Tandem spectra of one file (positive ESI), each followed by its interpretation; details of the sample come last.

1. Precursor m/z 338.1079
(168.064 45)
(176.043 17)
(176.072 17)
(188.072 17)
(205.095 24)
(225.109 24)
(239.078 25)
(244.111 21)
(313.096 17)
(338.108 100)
Not annotated. It comes off at 58 s.

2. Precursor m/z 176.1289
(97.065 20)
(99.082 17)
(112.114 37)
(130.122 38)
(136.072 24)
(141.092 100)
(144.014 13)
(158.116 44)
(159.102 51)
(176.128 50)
Ion formula C8H18NO3+; adduct and structure open. (p = 0.96). It comes off at 60 s.
Peaks: 97.065 C6H9O+ loss of C2H9NO2; 99.082 C6H11O+ loss of C2H7NO2; 112.114 C7H14N+ loss of CH2O2 + H2O; 130.122 C7H16NO+ loss of CH2O2; 141.092 C8H13O2+ loss of H2O + NH3; 159.102 C8H15O3+ loss of NH3; 176.128 precursor
Chance of each structure: 2-(2-hydroxypropylamino)pentanoic acid, CCCC(NCC(C)O)C(=O)O as [M+H]+ 6%; 8-oxooctanoic acid, O=CCCCCCCC(=O)O as [M+NH4]+ 4%; not listed 90%

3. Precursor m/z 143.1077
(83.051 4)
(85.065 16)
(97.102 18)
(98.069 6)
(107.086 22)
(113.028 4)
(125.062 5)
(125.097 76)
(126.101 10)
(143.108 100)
C8H15O2+; most likely C8H14O2 as [M+H]+. No structure assigned. (p = 0.92). It comes off at 48 s.
Peaks: 83.051 C5H7O+ loss of C3H8O; 85.065 C5H9O+ loss of C3H6O; 97.102 C7H13+ loss of CH2O2; 107.086 C8H11+ loss of 2 H2O; 125.097 C8H13O+ loss of H2O; 143.108 precursor
Chance of each structure for C8H14O2 [M+H]+: CCCC1CCCC(=O)O1 20%; gamma-Octanolactone, CCCCC1CCC(=O)O1 12%; not listed 68%

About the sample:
Sample origin: Homo sapiens
Acquired on: maXis
Preparation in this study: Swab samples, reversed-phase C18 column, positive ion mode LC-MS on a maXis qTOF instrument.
This injection: material: swab, mouth; method: C18 column, positive mode, maXis
Project: Surferbiome Morocco
Accession: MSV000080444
